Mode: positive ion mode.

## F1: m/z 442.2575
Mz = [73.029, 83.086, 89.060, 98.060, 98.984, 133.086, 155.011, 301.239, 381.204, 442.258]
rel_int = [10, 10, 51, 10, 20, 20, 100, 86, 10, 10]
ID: Ion formula C19H41NO8P+; adduct and structure open. Likely class: Glycerophospholipids. Estimated probability 0.95. It comes off at 8.9 min.
Peaks:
- 73.029 = C3H5O2+
- 83.086 = C6H11+
- 89.060 = C4H9O2+
- 98.060 = C5H8NO+
- 98.984 = H4O4P+
- 133.086 = C6H13O3+
- 155.011 = C3H8O5P+
- 381.204 = C17H34O7P+
- 442.258 = C19H41NO8P+ (precursor)

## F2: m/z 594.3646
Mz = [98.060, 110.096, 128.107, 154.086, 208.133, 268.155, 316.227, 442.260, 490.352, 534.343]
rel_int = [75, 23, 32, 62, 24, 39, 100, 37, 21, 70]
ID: Ion formula C32H52NO9+; adduct and structure open. Estimated probability 0.97. It comes off at 9.4 min.
Peaks:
- 98.060 = C5H8NO+
- 110.096 = C7H12N+
- 128.107 = C7H14NO+
- 154.086 = C8H12NO2+
- 208.133 = C12H18NO2+
- 268.155 = C14H22NO4+
- 316.227 = C20H30NO2+
- 490.352 = C29H48NO5+
- 534.343 = C30H48NO7+

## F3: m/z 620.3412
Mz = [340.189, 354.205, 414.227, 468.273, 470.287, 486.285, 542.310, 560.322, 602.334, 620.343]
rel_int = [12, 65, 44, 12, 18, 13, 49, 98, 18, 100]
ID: Likely formula C31H51NO10 ([M+Na]+, ion C31H51NNaO10+). Estimated probability 0.99. It comes off at 8.9 min.
Peaks:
- 340.189 = C19H27NNaO3+
- 354.205 = C20H29NNaO3+
- 470.287 = C26H41NNaO5+
- 486.285 = C28H40NO6+
- 560.322 = C31H46NO8+
- 620.343 = C31H51NNaO10+ (precursor)

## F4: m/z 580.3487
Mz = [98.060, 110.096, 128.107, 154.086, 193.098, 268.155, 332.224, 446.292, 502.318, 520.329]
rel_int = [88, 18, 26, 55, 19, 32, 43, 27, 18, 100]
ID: Ion formula C31H50NO9+; adduct and structure open. Estimated probability 1.00. It comes off at 8.9 min.
Peaks:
- 98.060 = C5H8NO+
- 110.096 = C7H12N+
- 128.107 = C7H14NO+
- 154.086 = C8H12NO2+
- 268.155 = C14H22NO4+
- 502.318 = C29H44NO6+
- 520.329 = C29H46NO7+

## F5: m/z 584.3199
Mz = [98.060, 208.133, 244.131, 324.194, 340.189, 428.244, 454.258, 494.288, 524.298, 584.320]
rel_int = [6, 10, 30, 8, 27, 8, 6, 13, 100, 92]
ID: Likely formula C31H47NO8 ([M+Na]+, ion C31H47NNaO8+). Estimated probability 0.98. It comes off at 9.2 min.
Peaks:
- 98.060 = C5H8NO+
- 208.133 = C12H18NO2+
- 244.131 = C13H19NNaO2+
- 324.194 = C19H27NNaO2+
- 340.189 = C19H27NNaO3+
- 428.244 = C25H34NO5+
- 494.288 = C28H41NNaO5+
- 524.298 = C29H43NNaO6+
- 584.320 = C31H47NNaO8+ (precursor)

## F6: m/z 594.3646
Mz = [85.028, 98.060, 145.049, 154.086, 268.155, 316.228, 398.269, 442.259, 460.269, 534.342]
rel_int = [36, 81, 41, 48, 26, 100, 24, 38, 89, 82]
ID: Ion formula C32H52NO9+; adduct and structure open. Estimated probability 0.97. It comes off at 8.8 min.
Peaks:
- 85.028 = C4H5O2+
- 98.060 = C5H8NO+
- 145.049 = C6H9O4+
- 154.086 = C8H12NO2+
- 268.155 = C14H22NO4+
- 316.228 = C20H30NO2+
- 398.269 = C25H36NO3+
- 460.269 = C26H38NO6+
- 534.342 = C30H48NO7+

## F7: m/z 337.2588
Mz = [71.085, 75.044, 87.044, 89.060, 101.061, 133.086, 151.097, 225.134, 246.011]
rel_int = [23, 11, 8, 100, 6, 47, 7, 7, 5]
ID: Likely formula C17H36O6 ([M+H]+, ion C17H37O6+). Likely class: Glycerolipids. Estimated probability 0.99. It comes off at 8.7 min.
Ranked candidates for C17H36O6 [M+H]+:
- CCCCC(CC)COCC(O)COCCOCCOCCO (in silico) 12%
- CCCCCCCCOCC(O)COCCOCCOCCO (in silico) 6%
- none of these 82%
Peaks:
- 71.085 = C5H11+
- 75.044 = C3H7O2+
- 87.044 = C4H7O2+
- 89.060 = C4H9O2+
- 101.061 = C5H9O2+
- 133.086 = C6H13O3+
- 151.097 = C6H15O4+
- 225.134 = C9H21O6+

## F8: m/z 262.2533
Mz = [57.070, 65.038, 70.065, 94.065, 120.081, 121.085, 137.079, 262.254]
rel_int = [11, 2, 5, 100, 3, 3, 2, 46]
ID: Ion formula C18H32N+; adduct and structure open. Estimated probability 1.00. It comes off at 9.1 min.
Peaks:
- 57.070 = C4H9+
- 70.065 = C4H8N+
- 94.065 = C6H8N+
- 262.254 = C18H32N+ (precursor)

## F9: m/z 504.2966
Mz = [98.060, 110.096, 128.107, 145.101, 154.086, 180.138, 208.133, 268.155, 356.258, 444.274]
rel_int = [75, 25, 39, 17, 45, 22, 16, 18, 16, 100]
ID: Likely formula C28H41NO7 ([M+H]+, ion C28H42NO7+). Estimated probability 0.75. It comes off at 9.3 min.
Ranked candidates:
- CC(=O)OC(C)C=CC(=O)NC1CC(C)C(CC=C(C)C=CC2OC3(CC3)CC3(CO3)C2O)OC1C as [M+H]+ 18%
- Spliceostatin B, C=C1CC(C=CC(C)=CCC2OC(C)C(NC(=O)C=CC(C)OC(C)=O)CC2C)OC(CC(=O)O)C1 as [M+H]+ 9%
- COC1(C)CC2(CO2)C(O)C(C=CC(C)=CCC2OC(C)C(NC(=O)C=CC(C)OC(C)=O)CC2C)O1 as [M+H-H2O]+ 3%
- none of these 70%
Peaks:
- 98.060 = C5H8NO+
- 110.096 = C7H12N+
- 128.107 = C7H14NO+
- 145.101 = C11H13+
- 154.086 = C8H12NO2+
- 180.138 = C11H18NO+
- 208.133 = C12H18NO2+
- 268.155 = C14H22NO4+
- 356.258 = C23H34NO2+
- 444.274 = C26H38NO5+

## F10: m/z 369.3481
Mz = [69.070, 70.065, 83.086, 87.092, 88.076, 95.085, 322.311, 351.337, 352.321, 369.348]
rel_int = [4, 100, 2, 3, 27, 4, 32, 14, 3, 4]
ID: Likely formula C22H44N2O2 ([M+H]+, ion C22H45N2O2+). Estimated probability 0.84. It comes off at 9.5 min.
Peaks:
- 69.070 = C5H9+
- 70.065 = C4H8N+
- 88.076 = C4H10NO+
- 322.311 = C21H40NO+
- 351.337 = C22H43N2O+
- 369.348 = C22H45N2O2+ (precursor)

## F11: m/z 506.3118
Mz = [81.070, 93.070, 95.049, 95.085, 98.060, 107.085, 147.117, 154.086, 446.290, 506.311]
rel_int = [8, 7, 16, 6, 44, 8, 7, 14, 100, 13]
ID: Likely formula C28H43NO7 ([M+H]+, ion C28H44NO7+). Estimated probability 0.86. It comes off at 9.4 min.
Peaks:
- 81.070 = C6H9+
- 93.070 = C7H9+
- 95.049 = C6H7O+
- 95.085 = C7H11+
- 98.060 = C5H8NO+
- 107.085 = C8H11+
- 147.117 = C11H15+
- 154.086 = C8H12NO2+
- 446.290 = C26H40NO5+
- 506.311 = C28H44NO7+ (precursor)

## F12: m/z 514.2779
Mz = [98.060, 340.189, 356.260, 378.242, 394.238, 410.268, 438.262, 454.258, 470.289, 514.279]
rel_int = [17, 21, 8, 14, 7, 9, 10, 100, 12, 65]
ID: Likely formula C27H41NO7 ([M+Na]+, ion C27H41NNaO7+). Estimated probability 0.96. It comes off at 8.9 min.
Peaks:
- 98.060 = C5H8NO+
- 356.260 = C23H34NO2+
- 378.242 = C25H32NO2+
- 394.238 = C25H32NO3+
- 410.268 = C26H36NO3+
- 454.258 = C27H36NO5+
- 470.289 = C26H41NNaO5+
- 514.279 = C27H41NNaO7+ (precursor)

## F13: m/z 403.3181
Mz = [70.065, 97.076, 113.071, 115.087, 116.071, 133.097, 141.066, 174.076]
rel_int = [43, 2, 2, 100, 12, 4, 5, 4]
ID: Likely formula C21H42N2O5 ([M+H]+, ion C21H43N2O5+). Likely class: Carboxylic acids and derivatives. Estimated probability 0.99. It comes off at 8.9 min.
Ranked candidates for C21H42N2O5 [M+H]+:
- CCCCCCCCCCCCCC(O)C(O)C(=O)NC(CCCN)C(=O)O (in silico) 13%
- NCCCC(NC(=O)CC(O)CCCCCCCCCCCCCO)C(=O)O (in silico) 7%
- none of these 80%
Peaks:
- 70.065 = C4H8N+
- 115.087 = C5H11N2O+
- 116.071 = C5H10NO2+
- 141.066 = C6H9N2O2+
- 174.076 = C7H12NO4+

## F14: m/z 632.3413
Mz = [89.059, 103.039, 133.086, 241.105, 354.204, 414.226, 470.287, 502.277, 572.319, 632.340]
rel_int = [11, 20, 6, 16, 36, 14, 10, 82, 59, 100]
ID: Likely formula C32H51NO10 ([M+Na]+, ion C32H51NNaO10+). Estimated probability 0.96. It comes off at 8.9 min.
Peaks:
- 89.059 = C4H9O2+
- 103.039 = C4H7O3+
- 133.086 = C6H13O3+
- 241.105 = C10H18NaO5+
- 354.204 = C20H29NNaO3+
- 470.287 = C26H41NNaO5+
- 502.277 = C26H41NNaO7+
- 572.319 = C30H47NNaO8+
- 632.340 = C32H51NNaO10+ (precursor)

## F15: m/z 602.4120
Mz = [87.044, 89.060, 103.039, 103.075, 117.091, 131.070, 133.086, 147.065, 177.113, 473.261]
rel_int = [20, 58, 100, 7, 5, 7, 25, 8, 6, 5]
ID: Likely formula C28H56O12 ([M+NH4]+, ion C28H60NO12+). Likely class: Carboxylic acids and derivatives. Estimated probability 0.99. It comes off at 9.4 min.
Ranked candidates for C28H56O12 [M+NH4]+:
- CCCCCCCCOCCOCCOCCOCCOCCOCCOCCOCCOCCOCC(=O)O 43%
- CCCCOCCOCCOCCOCCOCCOCCOCCOCCOCCOCC(=O)OC(C)(C)C 8%
- none of these 49%
Peaks:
- 87.044 = C4H7O2+
- 89.060 = C4H9O2+
- 103.039 = C4H7O3+
- 103.075 = C5H11O2+
- 117.091 = C6H13O2+
- 131.070 = C6H11O3+
- 133.086 = C6H13O3+
- 147.065 = C6H11O4+
- 177.113 = C8H17O4+
- 473.261 = C20H41O12+

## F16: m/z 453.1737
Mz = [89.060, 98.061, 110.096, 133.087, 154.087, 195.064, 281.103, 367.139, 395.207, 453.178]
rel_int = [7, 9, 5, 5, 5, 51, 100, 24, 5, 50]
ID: Likely formula C20H30O10 ([M+Na]+, ion C20H30NaO10+). Estimated probability 0.96. It comes off at 9.1 min.
Ranked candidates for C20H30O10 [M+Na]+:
- CC1CC(=O)OC(C)CC(=O)OC(C)CC(=O)OC(C)CC(=O)OC(C)CC(=O)O1 42%
- CCC1OC(=O)C(CC)OC(=O)C(CC)OC(=O)C(CC)OC(=O)C(CC)OC1=O 4%
- none of these 54%
Peaks:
- 89.060 = C4H9O2+
- 195.064 = C10H11O4+
- 281.103 = C14H17O6+
- 367.139 = C18H23O8+
- 453.178 = C20H30NaO10+ (precursor)

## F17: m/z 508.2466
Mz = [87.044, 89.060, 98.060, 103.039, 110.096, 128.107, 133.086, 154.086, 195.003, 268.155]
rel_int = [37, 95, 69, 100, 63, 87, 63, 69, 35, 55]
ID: Ion formula C27H39ClNO6+; adduct and structure open. Another ion of the same compound would help confirm this. Estimated probability 0.93. It comes off at 9.4 min.
Peaks:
- 87.044 = C4H7O2+
- 98.060 = C5H8NO+
- 103.039 = C4H7O3+
- 110.096 = C7H12N+
- 128.107 = C7H14NO+
- 154.086 = C8H12NO2+
- 268.155 = C14H22NO4+

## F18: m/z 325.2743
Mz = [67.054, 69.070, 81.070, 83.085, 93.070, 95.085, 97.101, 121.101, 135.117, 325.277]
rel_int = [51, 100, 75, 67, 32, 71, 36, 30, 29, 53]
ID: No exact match. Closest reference: MG 16:1 ([M+H-H2O]+ 311.2581), shifted by +14.0157 (+CH2). Ion formula C20H37O3+. Likely change: one more CH2 (methylated form or homolog). It comes off at 9.2 min.
Peaks:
- 67.054 = C5H7+
- 69.070 = C5H9+
- 81.070 = C6H9+
- 83.085 = C6H11+
- 93.070 = C7H9+
- 95.085 = C7H11+
- 97.101 = C7H13+
- 121.101 = C9H13+
- 135.117 = C10H15+
- 325.277 = C20H37O3+ (precursor)

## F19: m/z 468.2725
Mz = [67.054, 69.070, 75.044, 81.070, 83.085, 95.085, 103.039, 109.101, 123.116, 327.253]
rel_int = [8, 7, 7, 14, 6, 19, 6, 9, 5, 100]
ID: Ion formula C21H43NO8P+; adduct and structure open. Estimated probability 1.00. It comes off at 9.0 min.
Peaks:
- 67.054 = C5H7+
- 69.070 = C5H9+
- 75.044 = C3H7O2+
- 81.070 = C6H9+
- 83.085 = C6H11+
- 95.085 = C7H11+
- 103.039 = C4H7O3+
- 109.101 = C8H13+
- 123.116 = C9H15+
- 327.253 = C19H35O4+

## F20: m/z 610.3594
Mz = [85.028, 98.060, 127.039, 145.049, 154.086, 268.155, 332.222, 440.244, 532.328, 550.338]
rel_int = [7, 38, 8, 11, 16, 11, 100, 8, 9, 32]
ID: Ion formula C32H52NO10+; adduct and structure open. Estimated probability 0.98. It comes off at 8.9 min.
Peaks:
- 85.028 = C4H5O2+
- 98.060 = C5H8NO+
- 127.039 = C6H7O3+
- 145.049 = C6H9O4+
- 154.086 = C8H12NO2+
- 268.155 = C14H22NO4+
- 332.222 = C20H30NO3+
- 532.328 = C30H46NO7+
- 550.338 = C30H48NO8+

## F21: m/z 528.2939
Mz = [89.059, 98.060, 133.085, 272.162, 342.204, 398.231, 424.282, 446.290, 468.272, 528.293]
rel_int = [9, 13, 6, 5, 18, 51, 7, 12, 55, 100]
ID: Likely formula C28H43NO7 ([M+Na]+, ion C28H43NNaO7+). Estimated probability 1.00. It comes off at 9.4 min.
Peaks:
- 98.060 = C5H8NO+
- 272.162 = C15H23NNaO2+
- 342.204 = C19H29NNaO3+
- 398.231 = C22H33NNaO4+
- 424.282 = C25H39NNaO3+
- 446.290 = C26H40NO5+
- 468.272 = C26H39NNaO5+
- 528.293 = C28H43NNaO7+ (precursor)

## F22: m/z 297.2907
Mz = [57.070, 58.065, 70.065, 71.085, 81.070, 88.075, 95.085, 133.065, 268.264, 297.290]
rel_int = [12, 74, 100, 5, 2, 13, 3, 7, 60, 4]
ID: Ion formula C18H37N2O+; adduct and structure open. Estimated probability 1.00. It comes off at 8.9 min.
Peaks:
- 57.070 = C4H9+
- 58.065 = C3H8N+
- 70.065 = C4H8N+
- 71.085 = C5H11+
- 88.075 = C4H10NO+
- 268.264 = C17H34NO+
- 297.290 = C18H37N2O+ (precursor)

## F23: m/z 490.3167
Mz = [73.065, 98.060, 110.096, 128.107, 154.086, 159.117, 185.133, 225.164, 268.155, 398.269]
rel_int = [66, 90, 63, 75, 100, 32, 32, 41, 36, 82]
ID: Ion formula C28H44NO6+; adduct and structure open. Estimated probability 1.00. It comes off at 9.6 min.
Peaks:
- 73.065 = C4H9O+
- 98.060 = C5H8NO+
- 110.096 = C7H12N+
- 128.107 = C7H14NO+
- 154.086 = C8H12NO2+
- 159.117 = C12H15+
- 185.133 = C14H17+
- 225.164 = C17H21+
- 268.155 = C14H22NO4+
- 398.269 = C25H36NO3+

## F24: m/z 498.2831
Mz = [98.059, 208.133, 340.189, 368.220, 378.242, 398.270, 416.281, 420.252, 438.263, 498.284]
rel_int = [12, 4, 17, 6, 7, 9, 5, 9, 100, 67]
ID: Likely formula C27H41NO6 ([M+Na]+, ion C27H41NNaO6+). Estimated probability 1.00. It comes off at 9.0 min.
Ranked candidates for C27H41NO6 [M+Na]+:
- CC(=O)OC(C)C=CC(=O)NC1CC(C)C(CC=C(C)C=CC2CC3(CCO2)OC3C)OC1C 4%
- CC(=O)CC1CC2(CO2)CC(C=CC(C)=CCC2OC(C)C(NC(=O)C=CC(C)O)CC2C)O1 4%
- CC(=O)OC(C)C=CC(=O)NC1CCC(CC=C(C)C=CC2OC(C)(C)CC3(CO3)C2O)CC1 4%
- none of these 88%
Peaks:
- 98.059 = C5H8NO+
- 208.133 = C12H18NO2+
- 340.189 = C19H27NNaO3+
- 368.220 = C21H31NNaO3+
- 398.270 = C25H36NO3+
- 416.281 = C25H38NO4+
- 498.284 = C27H41NNaO6+ (precursor)

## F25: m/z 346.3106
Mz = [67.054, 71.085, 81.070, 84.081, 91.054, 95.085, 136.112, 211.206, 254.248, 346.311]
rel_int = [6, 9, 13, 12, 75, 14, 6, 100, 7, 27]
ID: Likely formula C23H40NO ([M]+, ion C23H40NO+). Estimated probability 0.76. It comes off at 9.1 min.
Ranked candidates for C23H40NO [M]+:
- CCCCCCCCCC(=O)CCCC[N+](C)(C)Cc1ccccc1 (in silico) 19%
- none of these 81%
Peaks:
- 67.054 = C5H7+
- 71.085 = C5H11+
- 81.070 = C6H9+
- 84.081 = C5H10N+
- 91.054 = C7H7+
- 95.085 = C7H11+
- 136.112 = C9H14N+
- 211.206 = C14H27O+
- 254.248 = C16H32NO+
- 346.311 = C23H40NO+ (precursor)

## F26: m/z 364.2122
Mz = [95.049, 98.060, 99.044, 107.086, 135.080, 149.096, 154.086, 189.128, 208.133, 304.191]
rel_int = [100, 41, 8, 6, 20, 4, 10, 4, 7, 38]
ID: Ion formula C20H30NO5+; adduct and structure open. Estimated probability 1.00. It comes off at 9.3 min.
Peaks:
- 95.049 = C6H7O+
- 98.060 = C5H8NO+
- 99.044 = C5H7O2+
- 107.086 = C8H11+
- 135.080 = C9H11O+
- 149.096 = C10H13O+
- 154.086 = C8H12NO2+
- 208.133 = C12H18NO2+
- 304.191 = C18H26NO3+

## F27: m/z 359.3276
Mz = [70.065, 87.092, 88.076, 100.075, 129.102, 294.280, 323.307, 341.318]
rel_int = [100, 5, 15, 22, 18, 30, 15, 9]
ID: Best ion formula, uncertain: C20H43N2O3+. Estimated probability 0.68. It comes off at 9.0 min.
Peaks:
- 70.065 = C4H8N+
- 87.092 = C4H11N2+
- 88.076 = C4H10NO+
- 100.075 = C5H10NO+
- 129.102 = C6H13N2O+
- 294.280 = C19H36NO+
- 323.307 = C20H39N2O+

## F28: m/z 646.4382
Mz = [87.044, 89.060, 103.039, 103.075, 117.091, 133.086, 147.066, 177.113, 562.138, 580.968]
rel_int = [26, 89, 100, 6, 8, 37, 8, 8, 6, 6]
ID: Likely formula C30H60O13 ([M+NH4]+, ion C30H64NO13+). Likely class: Carboxylic acids and derivatives. Estimated probability 0.99. It comes off at 9.4 min.
Ranked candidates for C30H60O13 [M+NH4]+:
- CCCCCCCCOCCOCCOCCOCCOCCOCCOCCOCCOCCOCCOCC(=O)O 23%
- CCCCOCCOCCOCCOCCOCCOCCOCCOCCOCCOCCOCC(=O)OC(C)(C)C 22%
- none of these 55%
Peaks:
- 87.044 = C4H7O2+
- 89.060 = C4H9O2+
- 103.039 = C4H7O3+
- 103.075 = C5H11O2+
- 117.091 = C6H13O2+
- 133.086 = C6H13O3+
- 147.066 = C6H11O4+

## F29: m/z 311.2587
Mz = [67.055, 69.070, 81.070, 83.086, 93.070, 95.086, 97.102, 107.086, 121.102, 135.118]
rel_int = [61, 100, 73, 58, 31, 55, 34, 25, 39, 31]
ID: Ion formula C19H35O3+; adduct and structure open. Likely class: Glycerolipids. Estimated probability 1.00. It comes off at 9.6 min.
Peaks:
- 67.055 = C5H7+
- 69.070 = C5H9+
- 81.070 = C6H9+
- 83.086 = C6H11+
- 93.070 = C7H9+
- 95.086 = C7H11+
- 97.102 = C7H13+
- 107.086 = C8H11+
- 121.102 = C9H13+

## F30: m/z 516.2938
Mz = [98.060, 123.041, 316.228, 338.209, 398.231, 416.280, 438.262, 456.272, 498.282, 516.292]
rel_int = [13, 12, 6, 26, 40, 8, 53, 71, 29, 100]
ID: Likely formula C27H43NO7 ([M+Na]+, ion C27H43NNaO7+). Estimated probability 0.99. It comes off at 8.8 min.
Peaks:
- 98.060 = C5H8NO+
- 123.041 = C5H8NaO2+
- 316.228 = C20H30NO2+
- 338.209 = C20H29NNaO2+
- 398.231 = C22H33NNaO4+
- 416.280 = C25H38NO4+
- 456.272 = C25H39NNaO5+
- 498.282 = C27H41NNaO6+
- 516.292 = C27H43NNaO7+ (precursor)

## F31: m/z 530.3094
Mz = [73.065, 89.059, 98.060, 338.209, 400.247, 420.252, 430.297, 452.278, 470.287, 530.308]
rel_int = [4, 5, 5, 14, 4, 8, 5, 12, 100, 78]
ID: Likely formula C28H45NO7 ([M+Na]+, ion C28H45NNaO7+). Estimated probability 0.99. It comes off at 9.5 min.
Peaks:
- 73.065 = C4H9O+
- 98.060 = C5H8NO+
- 338.209 = C20H29NNaO2+
- 430.297 = C26H40NO4+
- 470.287 = C26H41NNaO5+
- 530.308 = C28H45NNaO7+ (precursor)

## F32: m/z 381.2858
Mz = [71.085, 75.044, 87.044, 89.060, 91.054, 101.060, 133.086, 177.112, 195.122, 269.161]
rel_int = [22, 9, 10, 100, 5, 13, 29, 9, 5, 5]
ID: Likely formula C19H40O7 ([M+H]+, ion C19H41O7+). Likely class: Glycerolipids. Estimated probability 0.99. It comes off at 8.8 min.
Ranked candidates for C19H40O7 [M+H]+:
- CCCCC(CC)COCC(O)COCCOCCOCCOCCO (in silico) 14%
- CCCCCCCCOCC(O)COCCOCCOCCOCCO (in silico) 5%
- none of these 81%
Peaks:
- 71.085 = C5H11+
- 75.044 = C3H7O2+
- 87.044 = C4H7O2+
- 89.060 = C4H9O2+
- 91.054 = C7H7+
- 101.060 = C5H9O2+
- 133.086 = C6H13O3+
- 177.112 = C8H17O4+
- 195.122 = C8H19O5+

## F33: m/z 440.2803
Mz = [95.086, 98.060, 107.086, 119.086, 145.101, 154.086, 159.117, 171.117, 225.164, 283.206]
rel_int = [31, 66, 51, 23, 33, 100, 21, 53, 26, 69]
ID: Ion formula C27H38NO4+; adduct and structure open. Estimated probability 0.96. It comes off at 8.7 min.
Peaks:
- 95.086 = C7H11+
- 98.060 = C5H8NO+
- 107.086 = C8H11+
- 119.086 = C9H11+
- 145.101 = C11H13+
- 154.086 = C8H12NO2+
- 159.117 = C12H15+
- 171.117 = C13H15+
- 225.164 = C17H21+
- 283.206 = C20H27O+

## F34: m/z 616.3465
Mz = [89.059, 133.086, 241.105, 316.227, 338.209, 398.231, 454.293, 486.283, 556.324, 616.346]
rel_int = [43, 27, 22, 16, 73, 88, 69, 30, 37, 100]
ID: Ion formula C32H51NNaO9+; adduct and structure open. Another ion of the same compound would help confirm this. Estimated probability 0.95. It comes off at 9.4 min.
Peaks:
- 241.105 = C10H18NaO5+
- 316.227 = C20H30NO2+
- 338.209 = C20H29NNaO2+
- 454.293 = C26H41NNaO4+
- 486.283 = C26H41NNaO6+
- 556.324 = C30H47NNaO7+
- 616.346 = C32H51NNaO9+ (precursor)

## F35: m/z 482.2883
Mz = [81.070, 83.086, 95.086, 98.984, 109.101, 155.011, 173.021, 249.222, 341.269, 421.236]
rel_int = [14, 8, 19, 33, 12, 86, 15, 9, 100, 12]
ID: Ion formula C22H45NO8P+; adduct and structure open. Likely class: Glycerophospholipids. Estimated probability 1.00. It comes off at 9.5 min.
Peaks:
- 81.070 = C6H9+
- 83.086 = C6H11+
- 95.086 = C7H11+
- 98.984 = H4O4P+
- 109.101 = C8H13+
- 155.011 = C3H8O5P+
- 173.021 = C3H10O6P+
- 249.222 = C17H29O+
- 341.269 = C20H37O4+
- 421.236 = C20H38O7P+

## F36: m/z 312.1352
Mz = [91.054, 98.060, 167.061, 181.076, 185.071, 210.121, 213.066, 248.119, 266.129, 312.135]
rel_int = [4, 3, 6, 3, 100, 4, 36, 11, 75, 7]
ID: Likely formula C17H17N3O3 ([M+H]+, ion C17H18N3O3+). Estimated probability 0.99. It comes off at 8.9 min.
Ranked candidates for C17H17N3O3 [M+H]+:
- CC(C)C(NC(=O)c1cc2c(cn1)[nH]c1ccccc12)C(=O)O 31%
- CC(C)C(NC(=O)c1nccc2c1[nH]c1ccccc12)C(=O)O (in silico) 9%
- none of these 60%
Peaks:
- 167.061 = C11H7N2+
- 185.071 = C11H9N2O+
- 213.066 = C12H9N2O2+
- 248.119 = C16H14N3+
- 266.129 = C16H16N3O+
- 312.135 = C17H18N3O3+ (precursor)

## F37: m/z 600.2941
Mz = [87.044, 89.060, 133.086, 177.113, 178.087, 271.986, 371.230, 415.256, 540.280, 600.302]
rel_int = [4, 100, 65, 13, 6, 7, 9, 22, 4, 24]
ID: Ion formula C31H47KNO8+; adduct and structure open. Another ion of the same compound would help confirm this. Estimated probability 0.93. It comes off at 9.5 min.
Peaks:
- 87.044 = C4H7O2+
- 178.087 = C10H12NO2+
- 415.256 = C21H37NO7+•

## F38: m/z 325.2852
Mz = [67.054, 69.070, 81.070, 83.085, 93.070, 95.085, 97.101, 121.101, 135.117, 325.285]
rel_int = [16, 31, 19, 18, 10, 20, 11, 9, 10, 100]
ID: Ion formula C19H37N2O2+; adduct and structure open. Estimated probability 0.94. It comes off at 9.0 min.
Peaks:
- 67.054 = C5H7+
- 69.070 = C5H9+
- 81.070 = C6H9+
- 83.085 = C6H11+
- 93.070 = C7H9+
- 95.085 = C7H11+
- 97.101 = C7H13+
- 121.101 = C9H13+
- 135.117 = C10H15+
- 325.285 = C19H37N2O2+ (precursor)

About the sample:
Species: Burkholderia
MS platform: Orbitrap ID-X
Extract: butanol
Method: Orbitrap ID-X LC-MS/MS
Medium: M9
Project: Non-targeted LC-MS/MS of culture extract of heterologous lasso peptide production strains
Tags: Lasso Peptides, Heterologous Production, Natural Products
